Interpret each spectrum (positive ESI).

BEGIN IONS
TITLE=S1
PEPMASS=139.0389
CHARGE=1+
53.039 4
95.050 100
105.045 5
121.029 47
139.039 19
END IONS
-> Composition C7H7O3+; not identified further. Class: Benzene and substituted derivatives. Confidence 1.00. Retention 58 s.
Assigned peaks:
- 53.039 C4H5+ (loss of C3H2O3)
- 95.050 C6H7O+ (loss of CO2)
- 121.029 C7H5O2+ (loss of H2O)
- 139.039 C7H7O3+ precursor

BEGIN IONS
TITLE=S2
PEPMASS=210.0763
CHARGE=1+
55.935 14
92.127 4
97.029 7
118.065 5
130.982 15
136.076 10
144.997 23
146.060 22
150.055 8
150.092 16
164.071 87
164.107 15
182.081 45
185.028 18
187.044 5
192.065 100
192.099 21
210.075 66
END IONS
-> Ion C10H12NO4+, likely [M+H]+ of C10H11NO4; structure open. Confidence 0.75. Retention 24 s.
Assigned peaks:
- 97.029 C5H5O2+
- 118.065 C8H8N+ (loss of C2H4O4)
- 136.076 C8H10NO+ (loss of C2H2O3)
- 146.060 C9H8NO+ (loss of CH2O2 + H2O)
- 150.055 C8H8NO2+ (loss of C2H4O2)
- 164.071 C9H10NO2+ (loss of CH2O2)
- 182.081 C9H12NO3+ (loss of CO)
- 192.065 C10H10NO3+ (loss of H2O)
- 210.075 C10H12NO4+ precursor

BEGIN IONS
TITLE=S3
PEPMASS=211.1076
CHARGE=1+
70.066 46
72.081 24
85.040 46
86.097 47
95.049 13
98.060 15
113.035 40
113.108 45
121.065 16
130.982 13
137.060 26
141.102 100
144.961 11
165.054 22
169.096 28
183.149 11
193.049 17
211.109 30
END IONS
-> Composition C10H15N2O3+; not identified further. Class: Carboxylic acids and derivatives. Confidence 0.99. Retention 38 s.
Assigned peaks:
- 70.066 C4H8N+
- 72.081 C4H10N+
- 85.040 C3H5N2O+
- 86.097 C5H12N+
- 95.049 C6H7O+
- 98.060 C5H8NO+
- 113.035 C4H5N2O2+ (loss of C6H10O)
- 113.108 C6H13N2+ (loss of C4H2O3)
- 121.065 C8H9O+ (loss of C2H6N2O2)
- 137.060 C8H9O2+ (loss of C2H6N2O)
- 141.102 C7H13N2O+ (loss of C3H2O2)
- 165.054 C9H9O3+ (loss of CH6N2)
- 211.109 C10H15N2O3+ precursor

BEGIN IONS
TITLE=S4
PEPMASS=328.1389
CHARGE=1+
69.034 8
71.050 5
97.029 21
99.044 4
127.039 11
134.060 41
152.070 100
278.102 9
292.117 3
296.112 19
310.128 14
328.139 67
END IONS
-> Composition C15H22NO7+; not identified further. Confidence 1.00. Retention 19 s.
Assigned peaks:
- 69.034 C4H5O+
- 71.050 C4H7O+
- 97.029 C5H5O2+
- 127.039 C6H7O3+
- 134.060 C8H8NO+
- 152.070 C8H10NO2+
- 278.102 C14H16NO5+ (loss of CH6O2)
- 296.112 C14H18NO6+ (loss of CH4O)
- 310.128 C15H20NO6+ (loss of H2O)
- 328.139 C15H22NO7+ precursor

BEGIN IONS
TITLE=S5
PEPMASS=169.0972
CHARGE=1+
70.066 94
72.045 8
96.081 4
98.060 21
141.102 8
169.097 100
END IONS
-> Composition C8H13N2O2+; not identified further. Class: Carboxylic acids and derivatives. Possibly formed in the source. Confidence 1.00. Retention 28 s.
Assigned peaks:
- 70.066 C4H8N+ (loss of C4H5NO2)
- 72.045 C3H6NO+ (loss of C5H7NO)
- 96.081 C6H10N+ (loss of C2H3NO2)
- 98.060 C5H8NO+ (loss of C3H5NO)
- 141.102 C7H13N2O+ (loss of CO)
- 169.097 C8H13N2O2+ precursor

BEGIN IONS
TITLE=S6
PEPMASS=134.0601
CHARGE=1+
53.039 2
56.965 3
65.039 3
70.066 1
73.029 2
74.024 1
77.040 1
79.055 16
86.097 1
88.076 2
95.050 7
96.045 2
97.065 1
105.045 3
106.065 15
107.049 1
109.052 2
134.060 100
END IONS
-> Composition C8H8NO+; not identified further. Possibly formed in the source. Confidence 1.00. Retention 16 s.
Assigned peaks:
- 53.039 C4H5+ (loss of C4H3NO)
- 65.039 C5H5+ (loss of C3H3NO)
- 77.040 C6H5+ (loss of C2H3NO)
- 79.055 C6H7+ (loss of C2HNO)
- 95.050 C6H7O+ (loss of C2HN)
- 96.045 C5H6NO+ (loss of C3H2)
- 106.065 C7H8N+ (loss of CO)
- 107.049 C7H7O+ (loss of HCN)
- 109.052 C6H7NO+•
- 134.060 C8H8NO+ precursor

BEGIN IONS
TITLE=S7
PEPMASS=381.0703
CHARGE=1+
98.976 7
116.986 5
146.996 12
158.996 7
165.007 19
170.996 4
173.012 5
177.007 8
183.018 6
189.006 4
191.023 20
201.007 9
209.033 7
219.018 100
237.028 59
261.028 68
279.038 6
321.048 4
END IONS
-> Unassigned. Retention 19 s.

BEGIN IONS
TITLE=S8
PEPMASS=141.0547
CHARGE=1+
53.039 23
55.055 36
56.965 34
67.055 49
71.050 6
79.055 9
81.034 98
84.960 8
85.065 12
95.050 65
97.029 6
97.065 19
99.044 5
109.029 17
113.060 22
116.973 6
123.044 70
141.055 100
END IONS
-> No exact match. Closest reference: 4-Hydroxybenzoic acid, O=C(O)c1ccc(O)cc1 ([M+H]+ 139.0390), shifted by +2.0157 (+H2). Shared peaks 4, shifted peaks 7. Ion C7H9O3+, neutral C7H8O3. Treat the relationship as a lead only. Retention 18 s.
Assigned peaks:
- 53.039 C4H5+ (loss of C3H4O3)
- 55.055 C4H7+ (loss of C3H2O3)
- 67.055 C5H7+ (loss of C2H2O3)
- 79.055 C6H7+ (loss of CH2O3)
- 81.034 C5H5O+ (loss of C2H4O2)
- 95.050 C6H7O+ (loss of CH2O2)
- 97.065 C6H9O+ (loss of CO2)
- 109.029 C6H5O2+ (loss of CH4O)
- 113.060 C6H9O2+ (loss of CO)
- 123.044 C7H7O2+ (loss of H2O)
- 141.055 C7H9O3+ precursor

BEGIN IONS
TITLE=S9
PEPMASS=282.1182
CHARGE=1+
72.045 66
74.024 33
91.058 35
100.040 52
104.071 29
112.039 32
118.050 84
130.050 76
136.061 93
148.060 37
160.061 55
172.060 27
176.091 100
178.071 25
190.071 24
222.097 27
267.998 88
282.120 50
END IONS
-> Ion C10H20NO8+, likely [M+H]+ of C10H19NO8; structure open. Class: Carboxylic acids and derivatives. Confidence 0.98. Retention 20 s.
Assigned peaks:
- 72.045 C3H6NO+
- 74.024 C2H4NO2+
- 100.040 C4H6NO2+
- 104.071 C4H10NO2+
- 112.039 C5H6NO2+
- 118.050 C4H8NO3+
- 130.050 C5H8NO3+
- 136.061 C4H10NO4+
- 148.060 C5H10NO4+
- 160.061 C6H10NO4+
- 172.060 C7H10NO4+
- 176.091 C7H14NO4+
- 178.071 C6H12NO5+
- 190.071 C7H12NO5+ (loss of C3H8O3)
- 222.097 C8H16NO6+ (loss of C2H4O2)
- 282.120 C10H20NO8+ precursor

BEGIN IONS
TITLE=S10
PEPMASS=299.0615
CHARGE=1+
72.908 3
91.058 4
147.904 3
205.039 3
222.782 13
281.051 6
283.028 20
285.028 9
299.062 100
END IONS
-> No confident match or formula. Retention 38 s.

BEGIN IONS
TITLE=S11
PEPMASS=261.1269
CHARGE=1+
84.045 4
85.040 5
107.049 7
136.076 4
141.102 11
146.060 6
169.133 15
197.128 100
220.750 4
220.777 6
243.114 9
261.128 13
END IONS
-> Ion C11H21N2O3S+, likely [M+H]+ of C11H20N2O3S; structure open. Class: Carboxylic acids and derivatives. Confidence 0.95. Retention 32 s.
Assigned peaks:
- 85.040 C3H5N2O+
- 107.049 C7H7O+
- 136.076 C8H10NO+
- 141.102 C7H13N2O+
- 146.060 C9H8NO+
- 169.133 C9H17N2O+ (loss of C2H4O2S)
- 197.128 C10H17N2O2+ (loss of CH4OS)
- 261.128 C11H21N2O3S+ precursor

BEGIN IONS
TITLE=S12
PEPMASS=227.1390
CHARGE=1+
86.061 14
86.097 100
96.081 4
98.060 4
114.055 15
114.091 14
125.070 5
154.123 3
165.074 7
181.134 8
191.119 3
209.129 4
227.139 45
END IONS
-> Ion C11H19N2O3+, likely [M+H]+ of C11H18N2O3; structure open. Class: Carboxylic acids and derivatives. Confidence 0.98. Retention 46 s.
Structure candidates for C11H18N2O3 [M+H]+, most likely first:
- CC(C)CC1NC(=O)C2C(O)CCN2C1=O, p=0.07
- cyclo(L-Leu-L-4-Hyp), CC(C)CC1NC(=O)C2CC(O)CN2C1=O, p=0.06
- CC(C)CC1N=C(O)C2CCC(O)N2C1=O, p=0.04
- none of these, p=0.83
Assigned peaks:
- 86.061 C4H8NO+
- 86.097 C5H12N+
- 98.060 C5H8NO+
- 114.055 C5H8NO2+
- 114.091 C6H12NO+
- 125.070 C6H9N2O+
- 181.134 C10H17N2O+ (loss of CH2O2)
- 209.129 C11H17N2O2+ (loss of H2O)
- 227.139 C11H19N2O3+ precursor

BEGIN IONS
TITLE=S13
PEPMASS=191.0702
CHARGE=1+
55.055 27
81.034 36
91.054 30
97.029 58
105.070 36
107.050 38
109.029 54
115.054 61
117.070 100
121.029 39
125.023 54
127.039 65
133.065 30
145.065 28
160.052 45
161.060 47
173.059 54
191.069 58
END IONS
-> Not annotated. Retention 21 s.

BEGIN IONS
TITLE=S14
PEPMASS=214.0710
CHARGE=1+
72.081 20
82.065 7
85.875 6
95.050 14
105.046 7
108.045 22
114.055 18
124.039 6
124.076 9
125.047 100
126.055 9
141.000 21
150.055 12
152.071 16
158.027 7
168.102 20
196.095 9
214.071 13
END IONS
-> Ion C9H12NO5+, likely [M+H]+ of C9H11NO5; structure open. Class: Carboxylic acids and derivatives. Confidence 0.95. Retention 39 s.
Structure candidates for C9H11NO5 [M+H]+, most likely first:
- 2-(3,4-dihydroxyanilino)-3-hydroxypropanoic acid, O=C(O)C(CO)Nc1ccc(O)c(O)c1 (in silico), p=0.13
- none of these, p=0.87
Assigned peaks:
- 82.065 C5H8N+
- 95.050 C6H7O+
- 108.045 C6H6NO+
- 114.055 C5H8NO2+
- 124.039 C6H6NO2+ (loss of C3H6O3)
- 124.076 C7H10NO+ (loss of C2H2O4)
- 125.047 C6H7NO2+•
- 126.055 C6H8NO2+ (loss of C3H4O3)
- 150.055 C8H8NO2+ (loss of CH2O2 + H2O)
- 152.071 C8H10NO2+ (loss of CH2O3)
- 214.071 C9H12NO5+ precursor

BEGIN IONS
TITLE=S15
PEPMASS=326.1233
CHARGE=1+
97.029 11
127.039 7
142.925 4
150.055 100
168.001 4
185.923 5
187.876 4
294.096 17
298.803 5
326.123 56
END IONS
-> Composition C15H20NO7+; not identified further. Confidence 0.98. Retention 26 s.
Assigned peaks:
- 97.029 C5H5O2+
- 127.039 C6H7O3+
- 150.055 C8H8NO2+
- 326.123 C15H20NO7+ precursor

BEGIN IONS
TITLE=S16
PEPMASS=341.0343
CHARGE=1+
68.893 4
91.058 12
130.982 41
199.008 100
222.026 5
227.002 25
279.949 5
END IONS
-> Unassigned. Retention 33 s.

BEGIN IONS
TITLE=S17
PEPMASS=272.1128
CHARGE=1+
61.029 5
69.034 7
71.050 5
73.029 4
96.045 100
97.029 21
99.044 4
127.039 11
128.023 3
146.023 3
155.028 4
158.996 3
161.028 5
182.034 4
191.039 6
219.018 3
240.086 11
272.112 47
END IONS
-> Composition C12H18NO6+; not identified further. Confidence 0.99. Retention 18 s.
Structure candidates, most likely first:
- COC1OC(C[n+]2cccc(O)c2)C(O)C(O)C1O as [M]+ (in silico), p=0.12
- COC1OC(CO)C(O)C(O)C1n1ccc(=O)cc1 as [M+H]+, p=0.09
- 6-(hydroxymethyl)-2-methoxy-5-pyridin-2-yloxyoxane-3,4-diol, COC1OC(CO)C(Oc2ccccn2)C(O)C1O as [M+H]+, p=0.04
- none of these, p=0.75
Assigned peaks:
- 61.029 C2H5O2+
- 69.034 C4H5O+
- 71.050 C4H7O+
- 73.029 C3H5O2+
- 96.045 C5H6NO+
- 97.029 C5H5O2+
- 127.039 C6H7O3+
- 240.086 C11H14NO5+ (loss of CH4O)
- 272.112 C12H18NO6+ precursor

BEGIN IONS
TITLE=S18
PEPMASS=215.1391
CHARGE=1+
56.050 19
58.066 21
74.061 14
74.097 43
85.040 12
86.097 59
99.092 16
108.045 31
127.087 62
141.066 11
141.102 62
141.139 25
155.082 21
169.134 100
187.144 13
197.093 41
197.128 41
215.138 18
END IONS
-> Ion C10H19N2O3+, likely [M+H]+ of C10H18N2O3; structure open. Confidence 0.93. Retention 29 s.
Structure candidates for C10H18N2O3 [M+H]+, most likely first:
- CC(C)CC1NC(=O)C(C(C)O)NC1=O, p=0.20
- 3-butan-2-yl-6-(1-hydroxyethyl)piperazine-2,5-dione, CCC(C)C1NC(=O)C(C(C)O)NC1=O (in silico), p=0.08
- none of these, p=0.72
Assigned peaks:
- 56.050 C3H6N+
- 58.066 C3H8N+
- 74.061 C3H8NO+
- 74.097 C4H12N+
- 85.040 C3H5N2O+
- 86.097 C5H12N+
- 99.092 C5H11N2+
- 108.045 C6H6NO+
- 127.087 C6H11N2O+ (loss of C4H8O2)
- 141.066 C6H9N2O2+ (loss of C4H10O)
- 141.102 C7H13N2O+ (loss of C3H6O2)
- 141.139 C8H17N2+ (loss of C2H2O3)
- 155.082 C7H11N2O2+ (loss of C3H8O)
- 169.134 C9H17N2O+ (loss of CH2O2)
- 187.144 C9H19N2O2+ (loss of CO)
- 197.128 C10H17N2O2+ (loss of H2O)
- 215.138 C10H19N2O3+ precursor

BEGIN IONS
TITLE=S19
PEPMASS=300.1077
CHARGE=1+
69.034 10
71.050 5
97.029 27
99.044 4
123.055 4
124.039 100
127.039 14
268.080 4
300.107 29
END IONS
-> Composition C13H18NO7+; not identified further. Confidence 1.00. Retention 19 s.
Structure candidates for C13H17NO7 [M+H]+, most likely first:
- COC1OC(COC(=O)c2ccccn2)C(O)C(O)C1O, p=0.07
- COC1OC(COC(=O)c2cccnc2)C(O)C(O)C1O (in silico), p=0.04
- none of these, p=0.89
Assigned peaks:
- 69.034 C4H5O+
- 71.050 C4H7O+
- 97.029 C5H5O2+
- 124.039 C6H6NO2+
- 127.039 C6H7O3+
- 300.107 C13H18NO7+ precursor

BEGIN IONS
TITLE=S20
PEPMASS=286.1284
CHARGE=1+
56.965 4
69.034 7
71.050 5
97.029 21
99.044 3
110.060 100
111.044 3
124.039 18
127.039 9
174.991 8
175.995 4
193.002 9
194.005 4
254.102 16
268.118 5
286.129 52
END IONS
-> Ion C13H20NO6+, likely [M+H]+ of C13H19NO6; structure open. Confidence 0.96. Retention 18 s.
Structure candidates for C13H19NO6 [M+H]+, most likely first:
- COC1C(CO)OC(Oc2ccc(N)cc2)C(O)C1O, p=0.05
- 2-(4-aminophenoxy)-6-(methoxymethyl)oxane-3,4,5-triol, COCC1OC(Oc2ccc(N)cc2)C(O)C(O)C1O, p=0.04
- COC1C(O)C(CO)OC(Oc2ccc(N)cc2)C1O, p=0.04
- none of these, p=0.87
Assigned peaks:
- 69.034 C4H5O+
- 71.050 C4H7O+
- 97.029 C5H5O2+
- 110.060 C6H8NO+
- 124.039 C6H6NO2+
- 127.039 C6H7O3+
- 254.102 C12H16NO5+ (loss of CH4O)
- 268.118 C13H18NO5+ (loss of H2O)
- 286.129 C13H20NO6+ precursor

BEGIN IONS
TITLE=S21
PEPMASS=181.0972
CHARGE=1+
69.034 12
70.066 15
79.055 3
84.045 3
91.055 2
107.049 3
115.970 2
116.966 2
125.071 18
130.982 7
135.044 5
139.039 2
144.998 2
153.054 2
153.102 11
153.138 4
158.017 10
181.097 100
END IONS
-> Composition C9H13N2O2+; not identified further. Confidence 0.96. Retention 24 s.
Assigned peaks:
- 69.034 C4H5O+
- 70.066 C4H8N+
- 79.055 C6H7+
- 84.045 C4H6NO+ (loss of C5H7NO)
- 91.055 C7H7+ (loss of C2H6N2O2)
- 107.049 C7H7O+ (loss of C2H6N2O)
- 125.071 C6H9N2O+ (loss of C3H4O)
- 135.044 C8H7O2+ (loss of CH6N2)
- 153.102 C8H13N2O+ (loss of CO)
- 181.097 C9H13N2O2+ precursor

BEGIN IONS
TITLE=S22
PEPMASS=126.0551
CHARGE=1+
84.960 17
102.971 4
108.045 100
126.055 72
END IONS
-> Ion C6H8NO2+, likely [M+H]+ of C6H7NO2; structure open. Class: Phenols. Confidence 0.93. Retention 15 s.
Structure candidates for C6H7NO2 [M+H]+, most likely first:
- 4-aminobenzene-1,3-diol, Nc1ccc(O)cc1O, p=0.14
- 4-Aminocatechol, Nc1ccc(O)c(O)c1, p=0.12
- 3-aminobenzene-1,2-diol, Nc1cccc(O)c1O, p=0.07
- 2-aminobenzene-1,3-diol, Nc1c(O)cccc1O, p=0.05
- aminohydroquinone, Nc1cc(O)ccc1O, p=0.04
- none of these, p=0.58
Assigned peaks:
- 108.045 C6H6NO+ (loss of H2O)
- 126.055 C6H8NO2+ precursor

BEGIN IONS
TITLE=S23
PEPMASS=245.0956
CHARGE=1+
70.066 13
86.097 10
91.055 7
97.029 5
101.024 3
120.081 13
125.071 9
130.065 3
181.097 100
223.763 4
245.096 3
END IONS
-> Ion C10H17N2O3S+, likely [M+H]+ of C10H16N2O3S; structure open. Class: Carboxylic acids and derivatives. Confidence 0.93. Retention 29 s.
Structure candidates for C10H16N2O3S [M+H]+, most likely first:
- Cyclo(L-Pro-OMet), C[S+]([O-])CCC1NC(=O)C2CCCN2C1=O, p=0.50
- none of these, p=0.50
Assigned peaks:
- 70.066 C4H8N+
- 86.097 C5H12N+
- 91.055 C7H7+
- 97.029 C5H5O2+
- 120.081 C8H10N+
- 125.071 C6H9N2O+
- 181.097 C9H13N2O2+ (loss of CH4OS)
- 245.096 C10H17N2O3S+ precursor

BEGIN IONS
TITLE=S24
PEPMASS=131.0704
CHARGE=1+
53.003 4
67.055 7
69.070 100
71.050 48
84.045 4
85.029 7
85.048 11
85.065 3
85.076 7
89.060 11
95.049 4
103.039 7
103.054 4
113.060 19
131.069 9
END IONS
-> C6H10O3, seen as [M+H]+. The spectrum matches Mevalolactone, CC1(O)CCOC(=O)C1 (MSI level 2). Compound class: Organoheterocyclic compounds / Lactones. Retention 23 s.
Assigned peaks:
- 67.055 C5H7+ (loss of CH2O2 + H2O)
- 69.070 C5H9+ (loss of CH2O3)
- 71.050 C4H7O+ (loss of C2H4O2)
- 85.029 C4H5O2+ (loss of C2H6O)
- 85.065 C5H9O+ (loss of CH2O2)
- 89.060 C4H9O2+ (loss of C2H2O)
- 95.049 C6H7O+ (loss of 2 H2O)
- 103.039 C4H7O3+ (loss of C2H4)
- 113.060 C6H9O2+ (loss of H2O)
- 131.069 C6H11O3+ precursor

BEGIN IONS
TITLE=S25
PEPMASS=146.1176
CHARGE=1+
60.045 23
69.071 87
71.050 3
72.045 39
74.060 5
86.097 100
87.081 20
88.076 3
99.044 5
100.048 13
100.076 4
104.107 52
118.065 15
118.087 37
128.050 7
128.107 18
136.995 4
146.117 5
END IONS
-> Composition C7H16NO2+; not identified further. Confidence 1.00. Retention 28 s.
Assigned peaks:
- 60.045 C2H6NO+ (loss of C5H10O)
- 69.071 C5H9+ (loss of C2H7NO2)
- 72.045 C3H6NO+ (loss of C4H10O)
- 74.060 C3H8NO+ (loss of C4H8O)
- 86.097 C5H12N+ (loss of C2H4O2)
- 87.081 C5H11O+ (loss of C2H5NO)
- 100.076 C5H10NO+ (loss of C2H6O)
- 104.107 C5H14NO+ (loss of C2H2O)
- 118.087 C5H12NO2+ (loss of C2H4)
- 128.107 C7H14NO+ (loss of H2O)
- 146.117 C7H16NO2+ precursor

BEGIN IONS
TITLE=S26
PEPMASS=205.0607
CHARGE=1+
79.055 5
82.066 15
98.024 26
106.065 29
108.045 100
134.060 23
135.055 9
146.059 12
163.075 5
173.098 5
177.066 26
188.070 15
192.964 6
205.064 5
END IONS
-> Ion formula probably C10H9N2O3+. Confidence 0.81. Retention 36 s.
Assigned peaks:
- 79.055 C6H7+
- 98.024 C4H4NO2+
- 106.065 C7H8N+ (loss of C3HNO3)
- 108.045 C6H6NO+ (loss of C4H3NO2)
- 134.060 C8H8NO+ (loss of C2HNO2)
- 135.055 C7H7N2O+ (loss of C3H2O2)
- 146.059 C9H8NO+ (loss of CHNO2)
- 177.066 C9H9N2O2+ (loss of CO)

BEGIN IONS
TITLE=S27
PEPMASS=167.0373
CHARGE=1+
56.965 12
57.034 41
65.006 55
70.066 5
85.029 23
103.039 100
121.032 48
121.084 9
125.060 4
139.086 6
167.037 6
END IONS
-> Ion C5H11O4S+, likely [M+H]+ of C5H10O4S; structure open. Confidence 0.96. Retention 20 s.
Structure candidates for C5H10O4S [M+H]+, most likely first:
- 2-hydroxy-4-methylsulfinylbutanoic acid, CS(=O)CCC(O)C(=O)O, p=0.33
- none of these, p=0.67
Assigned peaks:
- 57.034 C3H5O+
- 65.006 CH5OS+
- 85.029 C4H5O2+ (loss of CH6O2S)
- 103.039 C4H7O3+ (loss of CH4OS)
- 121.032 C4H9O2S+ (loss of CH2O2)
- 167.037 C5H11O4S+ precursor

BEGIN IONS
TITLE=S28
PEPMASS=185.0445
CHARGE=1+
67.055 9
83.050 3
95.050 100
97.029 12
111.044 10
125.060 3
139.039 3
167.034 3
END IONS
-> Composition C8H9O5+; not identified further. Confidence 0.99. Retention 28 s.
Assigned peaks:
- 67.055 C5H7+
- 95.050 C6H7O+ (loss of C2H2O4)
- 97.029 C5H5O2+ (loss of C3H4O3)
- 111.044 C6H7O2+ (loss of C2H2O3)

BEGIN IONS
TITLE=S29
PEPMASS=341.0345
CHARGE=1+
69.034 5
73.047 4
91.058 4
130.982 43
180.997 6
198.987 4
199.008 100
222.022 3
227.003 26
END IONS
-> Unknown. Retention 27 s.

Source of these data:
Organisms in the study include: Botrytis cinerea, Bacillus subtilis
MS platform: Q Exactive HF
Study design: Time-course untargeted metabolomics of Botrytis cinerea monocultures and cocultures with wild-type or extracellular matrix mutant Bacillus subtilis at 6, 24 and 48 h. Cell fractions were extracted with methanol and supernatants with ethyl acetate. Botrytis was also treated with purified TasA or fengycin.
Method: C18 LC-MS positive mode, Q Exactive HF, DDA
Title: Botrytis-Bacillus - Interaction
